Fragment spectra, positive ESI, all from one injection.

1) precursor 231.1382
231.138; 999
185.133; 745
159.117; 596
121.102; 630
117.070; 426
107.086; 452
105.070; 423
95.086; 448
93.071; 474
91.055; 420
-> Ion formula C15H19O2+; adduct and structure open. It comes off at 13.0 min.
Peak formulas, by exact mass: 231.138 = C15H19O2+ precursor | 185.133 = C14H17+ loss of CH2O2 | 159.117 = C12H15+ loss of C3H4O2 | 121.102 = C9H13+ | 117.070 = C9H9+ | 107.086 = C8H11+ | 105.070 = C8H9+ | 95.086 = C7H11+ | 93.071 = C7H9+ | 91.055 = C7H7+

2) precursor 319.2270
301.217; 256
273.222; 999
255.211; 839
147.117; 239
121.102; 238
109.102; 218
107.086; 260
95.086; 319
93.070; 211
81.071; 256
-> Ion formula C20H31O3+; adduct and structure open. Likely class: Prenol lipids. It comes off at 13.0 min.
Peak formulas, by exact mass: 301.217 = C20H29O2+ loss of H2O | 273.222 = C19H29O+ loss of CH2O2 | 255.211 = C19H27+ loss of CH2O2 + H2O | 147.117 = C11H15+ | 121.102 = C9H13+ | 109.102 = C8H13+ | 107.086 = C8H11+ | 95.086 = C7H11+ | 93.070 = C7H9+ | 81.071 = C6H9+

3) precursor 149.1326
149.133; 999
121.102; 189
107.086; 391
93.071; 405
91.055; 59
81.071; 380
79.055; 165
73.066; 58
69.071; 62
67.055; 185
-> Ion formula C11H17+; adduct and structure open. May be an in-source fragment. It comes off at 13.0 min.
Peak formulas, by exact mass: 149.133 = C11H17+ precursor | 121.102 = C9H13+ loss of C2H4 | 107.086 = C8H11+ loss of C3H6 | 93.071 = C7H9+ loss of C4H8 | 91.055 = C7H7+ loss of C4H10 | 81.071 = C6H9+ loss of C5H8 | 79.055 = C6H7+ loss of C5H10 | 69.071 = C5H9+ loss of C6H8 | 67.055 = C5H7+ loss of C6H10

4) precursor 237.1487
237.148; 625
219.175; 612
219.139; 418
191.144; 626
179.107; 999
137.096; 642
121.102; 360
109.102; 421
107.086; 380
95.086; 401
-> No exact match. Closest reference: Dihydroartemisinin, CC1CCC2C(C)C(O)OC3OC4(C)CCC1C32OO4 ([M+H-2H2O]+ 249.1485), shifted by -12.0000 (-C). That gives C14H21O3+. The scaffold is a hypothesis. It comes off at 13.0 min.
Peak formulas, by exact mass: 237.148 = C14H21O3+ precursor | 219.139 = C14H19O2+ loss of H2O | 191.144 = C13H19O+ loss of CH2O2 | 179.107 = C11H15O2+ loss of C3H6O | 137.096 = C9H13O+ | 121.102 = C9H13+ | 109.102 = C8H13+ | 107.086 = C8H11+ | 95.086 = C7H11+

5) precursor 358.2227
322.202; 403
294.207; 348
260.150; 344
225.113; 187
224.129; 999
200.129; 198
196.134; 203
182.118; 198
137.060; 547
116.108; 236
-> Ion formula C18H32NO6+; adduct and structure open. It comes off at 13.0 min.
Peak formulas, by exact mass: 322.202 = C18H28NO4+ loss of 2 H2O | 294.207 = C17H28NO3+ loss of CH2O2 + H2O | 260.150 = C12H22NO5+ loss of C6H10O | 225.113 = C12H17O4+ | 224.129 = C12H18NO3+ | 200.129 = C10H18NO3+ | 196.134 = C11H18NO2+ | 182.118 = C10H16NO2+ | 137.060 = C8H9O2+ | 116.108 = C6H14NO+

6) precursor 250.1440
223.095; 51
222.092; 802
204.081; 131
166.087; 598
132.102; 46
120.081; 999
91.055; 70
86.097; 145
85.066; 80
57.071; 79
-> Ion formula C14H20NO3+; adduct and structure open. Likely class: Carboxylic acids and derivatives. It comes off at 13.1 min.
Peak formulas, by exact mass: 166.087 = C9H12NO2+ loss of C5H8O | 132.102 = C6H14NO2+ | 120.081 = C8H10N+ | 91.055 = C7H7+ | 86.097 = C5H12N+ | 85.066 = C5H9O+ | 57.071 = C4H9+

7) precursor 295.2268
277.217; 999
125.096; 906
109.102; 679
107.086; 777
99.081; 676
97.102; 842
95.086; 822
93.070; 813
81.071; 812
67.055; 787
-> Ion formula C18H31O3+; adduct and structure open. It comes off at 13.1 min.
Peak formulas, by exact mass: 277.217 = C18H29O2+ loss of H2O | 125.096 = C8H13O+ | 109.102 = C8H13+ | 107.086 = C8H11+ | 99.081 = C6H11O+ | 97.102 = C7H13+ | 95.086 = C7H11+ | 93.070 = C7H9+ | 81.071 = C6H9+ | 67.055 = C5H7+

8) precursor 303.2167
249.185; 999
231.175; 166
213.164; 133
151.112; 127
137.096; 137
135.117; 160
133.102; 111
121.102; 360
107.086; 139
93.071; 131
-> Level 3: related to the [M+H]+ ion of 13,14-dihydro Prostaglandin F1-alpha, CCCCCC(O)CCC1C(O)CC(O)C1CCCCCCC(=O)O, with -C4H8 (-56.0626 Da). Ion C16H31O5+, neutral C16H30O5. The link is tentative. It comes off at 13.1 min.
Peak formulas, by exact mass: 249.185 = C16H25O2+ loss of 3 H2O | 231.175 = C16H23O+ loss of H8O4 | 213.164 = C16H21+ loss of H10O5 | 135.117 = C10H15+ | 133.102 = C10H13+ | 121.102 = C9H13+ | 107.086 = C8H11+ | 93.071 = C7H9+

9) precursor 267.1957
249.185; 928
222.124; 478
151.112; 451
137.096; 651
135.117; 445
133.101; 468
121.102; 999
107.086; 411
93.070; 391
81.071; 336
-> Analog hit: FA 18:2;O3 | [M+H-2H2O]+ | delta -26.0157 | -C2H2. That gives C16H27O3+. Treat the relationship as a lead only. It comes off at 13.1 min.
Peak formulas, by exact mass: 249.185 = C16H25O2+ loss of H2O | 151.112 = C10H15O+ | 137.096 = C9H13O+ | 135.117 = C10H15+ | 133.101 = C10H13+ | 121.102 = C9H13+ | 107.086 = C8H11+ | 93.070 = C7H9+ | 81.071 = C6H9+

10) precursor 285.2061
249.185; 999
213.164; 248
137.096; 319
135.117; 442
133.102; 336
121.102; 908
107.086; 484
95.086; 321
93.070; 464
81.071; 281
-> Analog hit: FA 18:2;O3 | [M+H-H2O]+ | delta -26.0157 | -C2H2. Ion formula C16H29O4+. The link is tentative. It comes off at 13.1 min.
Peak formulas, by exact mass: 249.185 = C16H25O2+ loss of 2 H2O | 213.164 = C16H21+ loss of H8O4 | 137.096 = C9H13O+ | 135.117 = C10H15+ | 133.102 = C10H13+ | 121.102 = C9H13+ | 107.086 = C8H11+ | 95.086 = C7H11+ | 93.070 = C7H9+ | 81.071 = C6H9+

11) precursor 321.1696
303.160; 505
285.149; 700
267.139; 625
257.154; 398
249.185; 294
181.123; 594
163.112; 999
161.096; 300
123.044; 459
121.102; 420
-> Ion C18H25O5+, likely [M+H]+ of C18H24O5; structure open. It comes off at 13.1 min.
Peak formulas, by exact mass: 303.160 = C18H23O4+ loss of H2O | 285.149 = C18H21O3+ loss of 2 H2O | 267.139 = C18H19O2+ loss of 3 H2O | 257.154 = C17H21O2+ loss of CH2O2 + H2O | 249.185 = C16H25O2+ loss of C2O3 | 181.123 = C11H17O2+ | 163.112 = C11H15O+ | 161.096 = C11H13O+ | 123.044 = C7H7O2+ | 121.102 = C9H13+
Chance of each structure for C18H24O5 [M+H]+: 4% CC12CCC3C(CCC4(O)C(O)C(=O)C=CC34O)C1CCC2=O | 3% Tricycloalternarene L, CC(CCC(=O)O)C1=CCC2(C)OC3=C(CC12)C(=O)CCC3O | 3% Tricycloalternarene a, CC(CCC(=O)O)C1=CCC2(C)OC3=C(CC12)C(=O)C(O)CC3 | 90% none of these

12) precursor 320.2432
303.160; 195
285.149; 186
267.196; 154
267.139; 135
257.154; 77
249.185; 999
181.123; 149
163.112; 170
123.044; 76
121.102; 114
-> Ion C16H34NO5+, likely [M+NH4]+ of C16H30O5; structure open. Likely class: Fatty Acyls. It comes off at 13.1 min.
Peak formulas, by exact mass: 267.196 = C16H27O3+ loss of 2 H2O + NH3 | 249.185 = C16H25O2+ loss of H9NO3 | 163.112 = C11H15O+ | 123.044 = C7H7O2+ | 121.102 = C9H13+

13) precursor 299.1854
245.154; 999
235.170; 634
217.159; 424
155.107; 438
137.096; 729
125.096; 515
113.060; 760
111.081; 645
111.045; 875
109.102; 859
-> Ion formula C16H27O5+; adduct and structure open. It comes off at 13.1 min.
Peak formulas, by exact mass: 245.154 = C16H21O2+ loss of 3 H2O | 235.170 = C15H23O2+ loss of CH2O2 + H2O | 217.159 = C15H21O+ loss of CH6O4 | 155.107 = C9H15O2+ | 137.096 = C9H13O+ | 125.096 = C8H13O+ | 113.060 = C6H9O2+ | 111.081 = C7H11O+ | 111.045 = C6H7O2+ | 109.102 = C8H13+

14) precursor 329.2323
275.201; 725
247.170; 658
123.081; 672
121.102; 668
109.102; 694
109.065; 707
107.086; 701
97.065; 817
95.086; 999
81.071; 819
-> Ion formula C18H33O5+; adduct and structure open. It comes off at 13.1 min.
Peak formulas, by exact mass: 275.201 = C18H27O2+ loss of 3 H2O | 247.170 = C16H23O2+ loss of C2H10O3 | 123.081 = C8H11O+ | 121.102 = C9H13+ | 109.102 = C8H13+ | 109.065 = C7H9O+ | 107.086 = C8H11+ | 97.065 = C6H9O+ | 95.086 = C7H11+ | 81.071 = C6H9+

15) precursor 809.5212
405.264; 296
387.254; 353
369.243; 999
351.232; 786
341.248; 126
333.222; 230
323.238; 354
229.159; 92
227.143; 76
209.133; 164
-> Ion formula C48H73O10+; adduct and structure open. Likely class: Steroids and steroid derivatives. It comes off at 13.1 min.
Peak formulas, by exact mass: 405.264 = C24H37O5+ | 387.254 = C24H35O4+ | 369.243 = C24H33O3+ | 351.232 = C24H31O2+ | 341.248 = C23H33O2+ | 333.222 = C24H29O+ | 323.238 = C23H31O+ | 229.159 = C16H21O+ | 227.143 = C16H19O+ | 209.133 = C16H17+

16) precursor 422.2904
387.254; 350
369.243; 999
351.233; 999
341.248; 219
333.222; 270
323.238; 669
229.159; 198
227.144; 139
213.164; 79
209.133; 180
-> Ion formula C24H40NO5+; adduct and structure open. Likely class: Steroids and steroid derivatives. It comes off at 13.1 min.
Peak formulas, by exact mass: 387.254 = C24H35O4+ loss of H2O + NH3 | 369.243 = C24H33O3+ loss of 2 H2O + NH3 | 351.233 = C24H31O2+ loss of H9NO3 | 341.248 = C23H33O2+ loss of CH7NO3 | 333.222 = C24H29O+ loss of H11NO4 | 323.238 = C23H31O+ loss of CH9NO4 | 229.159 = C16H21O+ | 227.144 = C16H19O+ | 213.164 = C16H21+ | 209.133 = C16H17+

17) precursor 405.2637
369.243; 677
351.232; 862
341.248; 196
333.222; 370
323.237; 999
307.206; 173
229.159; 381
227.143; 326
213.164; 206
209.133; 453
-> Ion formula C24H37O5+; adduct and structure open. Likely class: Steroids and steroid derivatives. It comes off at 13.1 min.
Peak formulas, by exact mass: 369.243 = C24H33O3+ loss of 2 H2O | 351.232 = C24H31O2+ loss of 3 H2O | 341.248 = C23H33O2+ loss of CH2O2 + H2O | 333.222 = C24H29O+ loss of H8O4 | 323.237 = C23H31O+ loss of CH6O4 | 307.206 = C22H27O+ loss of C2H10O4 | 229.159 = C16H21O+ | 227.143 = C16H19O+ | 213.164 = C16H21+ | 209.133 = C16H17+

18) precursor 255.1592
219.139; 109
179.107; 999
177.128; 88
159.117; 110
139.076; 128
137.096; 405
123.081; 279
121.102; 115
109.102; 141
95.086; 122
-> Ion C14H23O4+, likely [M+H]+ of C14H22O4; structure open. It comes off at 13.1 min.
Peak formulas, by exact mass: 219.139 = C14H19O2+ loss of 2 H2O | 179.107 = C11H15O2+ loss of C3H8O2 | 177.128 = C12H17O+ loss of C2H6O3 | 159.117 = C12H15+ loss of C2H8O4 | 139.076 = C8H11O2+ | 137.096 = C9H13O+ | 123.081 = C8H11O+ | 121.102 = C9H13+ | 109.102 = C8H13+ | 95.086 = C7H11+

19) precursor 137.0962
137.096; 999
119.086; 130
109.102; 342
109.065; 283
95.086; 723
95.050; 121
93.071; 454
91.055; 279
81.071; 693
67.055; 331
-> Ion formula C9H13O+; adduct and structure open. It comes off at 13.1 min.
Peak formulas, by exact mass: 137.096 = C9H13O+ precursor | 119.086 = C9H11+ loss of H2O | 109.102 = C8H13+ loss of CO | 109.065 = C7H9O+ loss of C2H4 | 95.086 = C7H11+ loss of C2H2O | 95.050 = C6H7O+ loss of C3H6 | 93.071 = C7H9+ loss of C2H4O | 91.055 = C7H7+ loss of C2H6O | 81.071 = C6H9+ loss of C3H4O | 67.055 = C5H7+ loss of C4H6O

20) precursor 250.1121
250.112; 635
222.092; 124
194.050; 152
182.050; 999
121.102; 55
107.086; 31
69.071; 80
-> Ion C11H16N5S+, likely [M+H]+ of C11H15N5S; structure open. It comes off at 13.1 min.
Peak formulas, by exact mass: 250.112 = C11H16N5S+ precursor | 194.050 = C7H8N5S+ loss of C4H8 | 182.050 = C6H8N5S+ loss of C5H8 | 69.071 = C5H9+
Chance of each structure for C11H15N5S [M+H]+: 60% N-(3-methylbut-2-enyl)-2-methylsulfanyl-7H-purin-6-amine, CSc1nc(NCC=C(C)C)c2[nH]cnc2n1 | 40% none of these

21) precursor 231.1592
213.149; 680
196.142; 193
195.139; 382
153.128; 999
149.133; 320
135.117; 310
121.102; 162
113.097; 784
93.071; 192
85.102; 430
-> Ion C12H23O4+, likely [M+H]+ of C12H22O4; structure open. It comes off at 13.1 min.
Peak formulas, by exact mass: 213.149 = C12H21O3+ loss of H2O | 195.139 = C12H19O2+ loss of 2 H2O | 153.128 = C10H17O+ loss of C2H6O3 | 149.133 = C11H17+ loss of CH6O4 | 135.117 = C10H15+ loss of C2H8O4 | 121.102 = C9H13+ | 113.097 = C7H13O+ | 93.071 = C7H9+ | 85.102 = C6H13+

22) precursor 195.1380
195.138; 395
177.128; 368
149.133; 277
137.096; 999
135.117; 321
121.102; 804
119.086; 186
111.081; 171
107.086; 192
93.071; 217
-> Ion formula C12H19O2+; adduct and structure open. It comes off at 13.1 min.
Peak formulas, by exact mass: 195.138 = C12H19O2+ precursor | 177.128 = C12H17O+ loss of H2O | 149.133 = C11H17+ loss of CH2O2 | 137.096 = C9H13O+ loss of C3H6O | 135.117 = C10H15+ loss of C2H4O2 | 121.102 = C9H13+ loss of C3H6O2 | 119.086 = C9H11+ loss of C3H8O2 | 111.081 = C7H11O+ loss of C5H8O | 107.086 = C8H11+ loss of C4H8O2 | 93.071 = C7H9+

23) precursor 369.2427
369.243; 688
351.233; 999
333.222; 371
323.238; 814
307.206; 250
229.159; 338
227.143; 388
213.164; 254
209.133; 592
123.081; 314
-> Ion formula C24H33O3+; adduct and structure open. Likely class: Steroids and steroid derivatives. May be an in-source fragment. It comes off at 13.1 min.
Peak formulas, by exact mass: 369.243 = C24H33O3+ precursor | 351.233 = C24H31O2+ loss of H2O | 333.222 = C24H29O+ loss of 2 H2O | 323.238 = C23H31O+ loss of CH2O2 | 307.206 = C22H27O+ loss of C2H6O2 | 229.159 = C16H21O+ | 227.143 = C16H19O+ | 213.164 = C16H21+ | 209.133 = C16H17+ | 123.081 = C8H11O+

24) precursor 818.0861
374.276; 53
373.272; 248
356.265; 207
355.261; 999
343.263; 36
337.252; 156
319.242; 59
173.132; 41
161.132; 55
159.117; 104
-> No confident match or formula. It comes off at 13.2 min.

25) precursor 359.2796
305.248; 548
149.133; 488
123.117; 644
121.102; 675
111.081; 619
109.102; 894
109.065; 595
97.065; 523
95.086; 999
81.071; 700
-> Ion C20H39O5+, likely [M+H]+ of C20H38O5; structure open. It comes off at 13.2 min.
Peak formulas, by exact mass: 305.248 = C20H33O2+ loss of 3 H2O | 149.133 = C11H17+ | 123.117 = C9H15+ | 121.102 = C9H13+ | 111.081 = C7H11O+ | 109.102 = C8H13+ | 109.065 = C7H9O+ | 97.065 = C6H9O+ | 95.086 = C7H11+ | 81.071 = C6H9+

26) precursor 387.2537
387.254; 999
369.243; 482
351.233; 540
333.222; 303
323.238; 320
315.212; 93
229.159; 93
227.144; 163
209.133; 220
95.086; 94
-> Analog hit: Dehydrocholic acid | CC(CCC(=O)O)C1CCC2C3C(=O)CC4CC(=O)CCC4(C)C3CC(=O)C12C | [M+H-H2O]+ | delta +2.0157 | +H2. That gives C24H35O4+. Treat the relationship as a lead only. It comes off at 13.2 min.
Peak formulas, by exact mass: 387.254 = C24H35O4+ precursor | 369.243 = C24H33O3+ loss of H2O | 351.233 = C24H31O2+ loss of 2 H2O | 333.222 = C24H29O+ loss of 3 H2O | 323.238 = C23H31O+ loss of CH2O2 + H2O | 229.159 = C16H21O+ | 227.144 = C16H19O+ | 209.133 = C16H17+ | 95.086 = C7H11+

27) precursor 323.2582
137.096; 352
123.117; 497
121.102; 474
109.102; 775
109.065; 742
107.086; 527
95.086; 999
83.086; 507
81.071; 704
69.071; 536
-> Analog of FA 20:4; mass difference +18.0106, +H2O. Ion formula C20H35O3+. Suggests water added: a hydrated form, or a less dehydrated ion of the same compound. The formula is firmer than the structure. It comes off at 13.2 min.
Peak formulas, by exact mass: 137.096 = C9H13O+ | 123.117 = C9H15+ | 121.102 = C9H13+ | 109.102 = C8H13+ | 109.065 = C7H9O+ | 107.086 = C8H11+ | 95.086 = C7H11+ | 83.086 = C6H11+ | 81.071 = C6H9+ | 69.071 = C5H9+

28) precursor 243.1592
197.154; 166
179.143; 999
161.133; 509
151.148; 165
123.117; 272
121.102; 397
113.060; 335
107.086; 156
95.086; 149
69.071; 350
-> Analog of FA 12:2;O2; mass difference +14.0157, +CH2. Likely C13H22O4, observed as [M+H]+. Treat the relationship as a lead only. It comes off at 13.2 min.
Peak formulas, by exact mass: 197.154 = C12H21O2+ loss of CH2O2 | 179.143 = C12H19O+ loss of CH2O2 + H2O | 161.133 = C12H17+ loss of CH6O4 | 151.148 = C11H19+ loss of C2H4O4 | 123.117 = C9H15+ | 121.102 = C9H13+ | 113.060 = C6H9O2+ | 107.086 = C8H11+ | 95.086 = C7H11+ | 69.071 = C5H9+

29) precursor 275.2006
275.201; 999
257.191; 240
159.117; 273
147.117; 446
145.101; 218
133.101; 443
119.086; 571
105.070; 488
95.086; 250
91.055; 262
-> Ion formula C18H27O2+; adduct and structure open. Likely class: Fatty Acyls. It comes off at 13.2 min.
Peak formulas, by exact mass: 275.201 = C18H27O2+ precursor | 257.191 = C18H25O+ loss of H2O | 159.117 = C12H15+ | 147.117 = C11H15+ | 145.101 = C11H13+ | 133.101 = C10H13+ | 119.086 = C9H11+ | 105.070 = C8H9+ | 95.086 = C7H11+ | 91.055 = C7H7+

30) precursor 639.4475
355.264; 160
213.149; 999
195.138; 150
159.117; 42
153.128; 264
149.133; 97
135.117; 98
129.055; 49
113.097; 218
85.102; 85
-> Ion formula C36H63O9+; adduct and structure open. This ion alone may not settle the call. It comes off at 13.2 min.
Peak formulas, by exact mass: 213.149 = C12H21O3+ | 195.138 = C12H19O2+ | 159.117 = C12H15+ | 153.128 = C10H17O+ | 149.133 = C11H17+ | 135.117 = C10H15+ | 129.055 = C6H9O3+ | 113.097 = C7H13O+ | 85.102 = C6H13+

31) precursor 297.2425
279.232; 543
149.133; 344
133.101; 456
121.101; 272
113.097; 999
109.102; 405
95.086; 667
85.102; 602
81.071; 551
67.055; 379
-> Ion formula C18H33O3+; adduct and structure open. It comes off at 13.2 min.
Peak formulas, by exact mass: 279.232 = C18H31O2+ loss of H2O | 149.133 = C11H17+ | 133.101 = C10H13+ | 121.101 = C9H13+ | 113.097 = C7H13O+ | 109.102 = C8H13+ | 95.086 = C7H11+ | 85.102 = C6H13+ | 81.071 = C6H9+ | 67.055 = C5H7+

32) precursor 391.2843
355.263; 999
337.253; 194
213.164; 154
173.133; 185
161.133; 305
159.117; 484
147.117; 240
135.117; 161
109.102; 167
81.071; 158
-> Ion C24H39O4+, likely [M+H]+ of C24H38O4; structure open. Likely class: Steroids and steroid derivatives. It comes off at 13.2 min.
Peak formulas, by exact mass: 355.263 = C24H35O2+ loss of 2 H2O | 337.253 = C24H33O+ loss of 3 H2O | 213.164 = C16H21+ | 173.133 = C13H17+ | 161.133 = C12H17+ | 159.117 = C12H15+ | 147.117 = C11H15+ | 135.117 = C10H15+ | 109.102 = C8H13+ | 81.071 = C6H9+
Chance of each structure: 16% CC(CCC(=O)O)C1CCC2C3CC(=O)C4CC(O)CCC4(C)C3CCC12C as [M+H]+ | 6% 3beta,7beta-Dihydroxychol-5-en-24-oic Acid, CC(CCC(=O)O)C1CCC2C3C(O)C=C4CC(O)CCC4(C)C3CCC12C as [M+H]+ | 4% Muricholic acid, CC(CCC(=O)O)C1CCC2C3C(O)C(O)C4CC(O)CCC4(C)C3CCC12C as [M+H-H2O]+ | 4% 12alpha-hydroxy-3-oxo-5beta-cholan-24-oate, CC(CCC(=O)O)C1CCC2C3CCC4CC(=O)CCC4(C)C3CC(O)C12C as [M+H]+ | 70% none of these

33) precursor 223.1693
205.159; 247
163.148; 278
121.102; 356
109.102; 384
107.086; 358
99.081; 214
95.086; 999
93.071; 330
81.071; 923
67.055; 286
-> Ion formula C14H23O2+; adduct and structure open. It comes off at 13.2 min.
Peak formulas, by exact mass: 205.159 = C14H21O+ loss of H2O | 163.148 = C12H19+ loss of C2H4O2 | 121.102 = C9H13+ | 109.102 = C8H13+ | 107.086 = C8H11+ | 99.081 = C6H11O+ | 95.086 = C7H11+ | 93.071 = C7H9+ | 81.071 = C6H9+ | 67.055 = C5H7+

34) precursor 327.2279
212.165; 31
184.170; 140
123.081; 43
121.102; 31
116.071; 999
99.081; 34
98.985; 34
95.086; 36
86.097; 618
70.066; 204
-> Ion C17H31N2O4+, likely [M+H]+ of C17H30N2O4; structure open. Likely class: Carboxylic acids and derivatives. It comes off at 13.2 min.
Peak formulas, by exact mass: 184.170 = C11H22NO+ | 123.081 = C8H11O+ | 116.071 = C5H10NO2+ | 86.097 = C5H12N+ | 70.066 = C4H8N+

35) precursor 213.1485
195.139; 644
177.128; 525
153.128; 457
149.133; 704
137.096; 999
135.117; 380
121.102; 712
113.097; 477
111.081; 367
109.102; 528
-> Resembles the [M+H-H2O]+ spectrum of 12-Hydroxy lauric acid (O=C(O)CCCCCCCCCCCO, m/z 199.1693); the precursor differs by +O -H2. Ion formula C12H21O3+. Treat the relationship as a lead only. Possibly an in-source product of scan 30. It comes off at 13.2 min.
Peak formulas, by exact mass: 195.139 = C12H19O2+ loss of H2O | 177.128 = C12H17O+ loss of 2 H2O | 153.128 = C10H17O+ loss of C2H4O2 | 137.096 = C9H13O+ loss of C3H8O2 | 135.117 = C10H15+ loss of C2H6O3 | 121.102 = C9H13+ loss of C3H8O3 | 113.097 = C7H13O+ | 111.081 = C7H11O+ | 109.102 = C8H13+

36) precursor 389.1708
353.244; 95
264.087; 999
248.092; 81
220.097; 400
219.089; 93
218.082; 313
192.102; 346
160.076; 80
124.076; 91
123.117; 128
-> Ion C20H25N2O6+, likely [M+H]+ of C20H24N2O6; structure open. It comes off at 13.2 min.
Peak formulas, by exact mass: 264.087 = C13H14NO5+ | 248.092 = C13H14NO4+ | 220.097 = C12H14NO3+ | 218.082 = C12H12NO3+ | 192.102 = C11H14NO2+ | 160.076 = C10H10NO+ | 124.076 = C7H10NO+ | 123.117 = C9H15+

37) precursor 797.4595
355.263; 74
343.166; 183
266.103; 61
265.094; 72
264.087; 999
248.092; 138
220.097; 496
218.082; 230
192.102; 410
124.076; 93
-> Not annotated. It comes off at 13.2 min.

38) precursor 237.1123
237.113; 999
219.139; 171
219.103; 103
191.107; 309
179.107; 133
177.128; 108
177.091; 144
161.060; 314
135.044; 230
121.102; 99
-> Ion C13H17O4+, likely [M+H]+ of C13H16O4; structure open. It comes off at 13.2 min.
Peak formulas, by exact mass: 237.113 = C13H17O4+ precursor | 219.103 = C13H15O3+ loss of H2O | 191.107 = C12H15O2+ loss of CH2O2 | 179.107 = C11H15O2+ loss of C2H2O2 | 177.091 = C11H13O2+ loss of C2H4O2 | 161.060 = C10H9O2+ loss of C3H8O2 | 135.044 = C8H7O2+ | 121.102 = C9H13+

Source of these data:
Sample origin: Mus musculus
Mass spectrometer: Q-Exactive
Study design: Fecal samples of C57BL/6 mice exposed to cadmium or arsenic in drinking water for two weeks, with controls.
Sample: material: feces; strain: C57BL/6; medium: drinking water; method: nanoLC Q-Exactive positive DDA; time: 2 weeks exposure
Dataset: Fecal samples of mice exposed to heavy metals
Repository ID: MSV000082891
